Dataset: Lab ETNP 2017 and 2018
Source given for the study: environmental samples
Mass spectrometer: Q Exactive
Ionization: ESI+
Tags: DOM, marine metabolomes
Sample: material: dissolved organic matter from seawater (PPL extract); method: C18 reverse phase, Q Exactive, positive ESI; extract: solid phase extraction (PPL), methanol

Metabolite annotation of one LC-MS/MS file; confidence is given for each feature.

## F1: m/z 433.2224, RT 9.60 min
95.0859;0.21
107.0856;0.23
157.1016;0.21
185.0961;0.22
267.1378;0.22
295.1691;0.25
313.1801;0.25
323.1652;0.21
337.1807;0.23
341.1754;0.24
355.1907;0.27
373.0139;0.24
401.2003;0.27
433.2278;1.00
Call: The ion is C24H33O7+. Confidence 0.99.
Possible structures for C24H32O7 [M+H]+ (probability): Chrolactomycin, C=C1C(=O)C2(OC)C(=O)OC34CC(C)C(C(=O)O)=CC3CCCC(C)CC(C)C1OC24 0.15; Atranone F, CC(=O)OC1C(C)=CCC2C(C(C)C)=CC(=O)OC2(C)CCC(C)=C2OC(=O)CC21O 0.06; something else 0.79
Peak formulas, by exact mass: m/z 95.0859 C7H11+; m/z 107.0856 C8H11+; m/z 157.1016 C12H13+; m/z 185.0961 C13H13O+; m/z 267.1378 C18H19O2+; m/z 295.1691 C20H23O2+; m/z 313.1801 C20H25O3+; m/z 323.1652 C21H23O3+; m/z 337.1807 C22H25O3+ (loss of C2H8O4); m/z 341.1754 C21H25O4+ (loss of C3H8O3); m/z 355.1907 C22H27O4+ (loss of C2H6O3); m/z 433.2278 C24H33O7+ (precursor)

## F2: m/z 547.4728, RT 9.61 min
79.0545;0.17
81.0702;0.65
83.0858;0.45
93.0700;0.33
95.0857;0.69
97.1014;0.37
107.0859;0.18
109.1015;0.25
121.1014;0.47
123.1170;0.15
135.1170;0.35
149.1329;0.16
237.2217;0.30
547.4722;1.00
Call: The ion is C35H63O4+. Confidence 0.99.
Peak formulas, by exact mass: m/z 79.0545 C6H7+; m/z 81.0702 C6H9+; m/z 83.0858 C6H11+; m/z 93.0700 C7H9+; m/z 95.0857 C7H11+; m/z 97.1014 C7H13+; m/z 107.0859 C8H11+; m/z 109.1015 C8H13+; m/z 121.1014 C9H13+; m/z 123.1170 C9H15+; m/z 135.1170 C10H15+; m/z 149.1329 C11H17+; m/z 237.2217 C16H29O+; m/z 547.4722 C35H63O4+ (precursor)

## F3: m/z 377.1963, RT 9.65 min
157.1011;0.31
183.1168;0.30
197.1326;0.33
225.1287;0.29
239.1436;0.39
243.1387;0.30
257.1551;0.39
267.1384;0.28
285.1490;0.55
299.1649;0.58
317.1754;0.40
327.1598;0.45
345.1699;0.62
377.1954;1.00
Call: Likely formula C21H28O6 ([M+H]+, ion C21H29O6+). Confidence 0.88.
Peak formulas, by exact mass: m/z 157.1011 C12H13+; m/z 183.1168 C14H15+; m/z 197.1326 C15H17+; m/z 225.1287 C16H17O+; m/z 239.1436 C17H19O+; m/z 243.1387 C16H19O2+; m/z 267.1384 C18H19O2+; m/z 285.1490 C18H21O3+ (loss of C3H8O3); m/z 299.1649 C19H23O3+ (loss of C2H6O3); m/z 317.1754 C19H25O4+ (loss of C2H4O2); m/z 327.1598 C20H23O4+ (loss of CH6O2); m/z 345.1699 C20H25O5+ (loss of CH4O); m/z 377.1954 C21H29O6+ (precursor)

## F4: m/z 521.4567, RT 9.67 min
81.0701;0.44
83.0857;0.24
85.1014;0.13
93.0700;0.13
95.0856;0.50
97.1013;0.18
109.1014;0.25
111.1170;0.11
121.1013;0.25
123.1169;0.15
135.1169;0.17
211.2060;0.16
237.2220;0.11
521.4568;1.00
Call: The ion is C33H61O4+. Confidence 1.00.
Peak formulas, by exact mass: m/z 81.0701 C6H9+; m/z 83.0857 C6H11+; m/z 85.1014 C6H13+; m/z 93.0700 C7H9+; m/z 95.0856 C7H11+; m/z 97.1013 C7H13+; m/z 109.1014 C8H13+; m/z 111.1170 C8H15+; m/z 121.1013 C9H13+; m/z 123.1169 C9H15+; m/z 135.1169 C10H15+; m/z 211.2060 C14H27O+; m/z 237.2220 C16H29O+; m/z 521.4568 C33H61O4+ (precursor)

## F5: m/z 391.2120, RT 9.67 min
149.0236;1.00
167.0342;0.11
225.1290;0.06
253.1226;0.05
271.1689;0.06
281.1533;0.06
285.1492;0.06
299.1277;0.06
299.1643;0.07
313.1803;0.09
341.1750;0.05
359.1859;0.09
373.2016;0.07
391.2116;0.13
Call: The ion is C22H31O6+. Confidence 1.00.
Peak formulas, by exact mass: m/z 149.0236 C8H5O3+; m/z 167.0342 C8H7O4+; m/z 271.1689 C18H23O2+; m/z 281.1533 C19H21O2+; m/z 285.1492 C18H21O3+; m/z 299.1643 C19H23O3+ (loss of C3H8O3); m/z 313.1803 C20H25O3+ (loss of C2H6O3); m/z 341.1750 C21H25O4+ (loss of CH6O2); m/z 359.1859 C21H27O5+ (loss of CH4O); m/z 373.2016 C22H29O5+ (loss of H2O); m/z 391.2116 C22H31O6+ (precursor)

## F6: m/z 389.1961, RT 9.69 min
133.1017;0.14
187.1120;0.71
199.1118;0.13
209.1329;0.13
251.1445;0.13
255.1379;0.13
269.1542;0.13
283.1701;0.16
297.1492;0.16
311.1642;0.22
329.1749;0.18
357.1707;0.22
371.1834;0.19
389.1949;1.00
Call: The ion is C22H29O6+. Confidence 1.00.
Peak formulas, by exact mass: m/z 133.1017 C10H13+; m/z 187.1120 C13H15O+; m/z 199.1118 C14H15O+; m/z 209.1329 C16H17+; m/z 255.1379 C17H19O2+; m/z 269.1542 C18H21O2+; m/z 283.1701 C19H23O2+; m/z 297.1492 C19H21O3+ (loss of C3H8O3); m/z 311.1642 C20H23O3+ (loss of C2H6O3); m/z 329.1749 C20H25O4+ (loss of C2H4O2); m/z 357.1707 C21H25O5+ (loss of CH4O); m/z 389.1949 C22H29O6+ (precursor)

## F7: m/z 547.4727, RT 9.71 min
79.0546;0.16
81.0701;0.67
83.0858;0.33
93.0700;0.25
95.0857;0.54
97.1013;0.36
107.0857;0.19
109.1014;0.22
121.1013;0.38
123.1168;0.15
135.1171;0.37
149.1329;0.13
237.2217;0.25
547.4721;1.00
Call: The ion is C35H63O4+. Confidence 0.99.
Peak formulas, by exact mass: m/z 79.0546 C6H7+; m/z 81.0701 C6H9+; m/z 83.0858 C6H11+; m/z 93.0700 C7H9+; m/z 95.0857 C7H11+; m/z 97.1013 C7H13+; m/z 107.0857 C8H11+; m/z 109.1014 C8H13+; m/z 121.1013 C9H13+; m/z 123.1168 C9H15+; m/z 135.1171 C10H15+; m/z 149.1329 C11H17+; m/z 237.2217 C16H29O+; m/z 547.4721 C35H63O4+ (precursor)

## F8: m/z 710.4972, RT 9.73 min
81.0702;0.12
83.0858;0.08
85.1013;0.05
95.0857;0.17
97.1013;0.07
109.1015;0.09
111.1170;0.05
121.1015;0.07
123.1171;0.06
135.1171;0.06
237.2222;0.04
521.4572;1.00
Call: [M+NH4]+ of PG 30:1, C36H69O10P (rule-based lipid annotation). Sum composition; the individual chains are not resolved.
Peak formulas, by exact mass: m/z 81.0702 C6H9+; m/z 83.0858 C6H11+; m/z 85.1013 C6H13+; m/z 95.0857 C7H11+; m/z 97.1013 C7H13+; m/z 109.1015 C8H13+; m/z 111.1170 C8H15+; m/z 121.1015 C9H13+; m/z 123.1171 C9H15+; m/z 135.1171 C10H15+; m/z 237.2222 C16H29O+; m/z 521.4572 C33H61O4+

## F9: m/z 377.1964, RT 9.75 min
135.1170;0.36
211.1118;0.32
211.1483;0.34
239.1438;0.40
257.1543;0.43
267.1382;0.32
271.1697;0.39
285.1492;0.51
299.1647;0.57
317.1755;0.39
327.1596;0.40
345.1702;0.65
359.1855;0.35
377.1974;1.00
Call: The ion is C21H29O6+. Confidence 1.00.
Peak formulas, by exact mass: m/z 135.1170 C10H15+; m/z 211.1118 C15H15O+; m/z 211.1483 C16H19+; m/z 239.1438 C17H19O+; m/z 257.1543 C17H21O2+; m/z 267.1382 C18H19O2+; m/z 271.1697 C18H23O2+; m/z 285.1492 C18H21O3+ (loss of C3H8O3); m/z 299.1647 C19H23O3+ (loss of C2H6O3); m/z 317.1755 C19H25O4+ (loss of C2H4O2); m/z 327.1596 C20H23O4+ (loss of CH6O2); m/z 345.1702 C20H25O5+ (loss of CH4O); m/z 359.1855 C21H27O5+ (loss of H2O); m/z 377.1974 C21H29O6+ (precursor)

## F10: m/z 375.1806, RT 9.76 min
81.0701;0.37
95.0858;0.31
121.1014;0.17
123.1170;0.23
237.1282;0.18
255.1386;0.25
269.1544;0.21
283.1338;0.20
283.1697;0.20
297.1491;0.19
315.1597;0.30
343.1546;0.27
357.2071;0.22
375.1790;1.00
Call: The ion is C21H27O6+. Confidence 1.00.
Peak formulas, by exact mass: m/z 81.0701 C6H9+; m/z 95.0858 C7H11+; m/z 121.1014 C9H13+; m/z 123.1170 C9H15+; m/z 237.1282 C17H17O+; m/z 255.1386 C17H19O2+; m/z 269.1544 C18H21O2+; m/z 283.1338 C18H19O3+ (loss of C3H8O3); m/z 283.1697 C19H23O2+ (loss of C2H4O4); m/z 297.1491 C19H21O3+ (loss of C2H6O3); m/z 315.1597 C19H23O4+ (loss of C2H4O2); m/z 343.1546 C20H23O5+ (loss of CH4O); m/z 375.1790 C21H27O6+ (precursor)

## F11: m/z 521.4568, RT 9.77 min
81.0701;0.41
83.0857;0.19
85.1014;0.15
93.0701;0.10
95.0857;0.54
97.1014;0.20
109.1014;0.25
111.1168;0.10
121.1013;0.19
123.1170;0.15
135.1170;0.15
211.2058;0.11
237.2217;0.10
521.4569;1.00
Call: The ion is C33H61O4+. Likely class: Glycerolipids. Confidence 1.00.
Peak formulas, by exact mass: m/z 81.0701 C6H9+; m/z 83.0857 C6H11+; m/z 85.1014 C6H13+; m/z 93.0701 C7H9+; m/z 95.0857 C7H11+; m/z 97.1014 C7H13+; m/z 109.1014 C8H13+; m/z 111.1168 C8H15+; m/z 121.1013 C9H13+; m/z 123.1170 C9H15+; m/z 135.1170 C10H15+; m/z 211.2058 C14H27O+; m/z 237.2217 C16H29O+; m/z 521.4569 C33H61O4+ (precursor)

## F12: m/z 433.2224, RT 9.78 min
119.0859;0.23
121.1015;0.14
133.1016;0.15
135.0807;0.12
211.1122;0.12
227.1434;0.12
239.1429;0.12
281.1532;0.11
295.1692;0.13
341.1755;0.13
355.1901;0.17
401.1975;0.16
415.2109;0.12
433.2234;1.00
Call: The ion is C24H33O7+. Confidence 1.00.
Peak formulas, by exact mass: m/z 119.0859 C9H11+; m/z 121.1015 C9H13+; m/z 133.1016 C10H13+; m/z 135.0807 C9H11O+; m/z 211.1122 C15H15O+; m/z 227.1434 C16H19O+; m/z 239.1429 C17H19O+; m/z 281.1532 C19H21O2+; m/z 295.1692 C20H23O2+; m/z 341.1755 C21H25O4+ (loss of C3H8O3); m/z 355.1901 C22H27O4+ (loss of C2H6O3); m/z 401.1975 C23H29O6+ (loss of CH4O); m/z 415.2109 C24H31O6+ (loss of H2O); m/z 433.2234 C24H33O7+ (precursor)
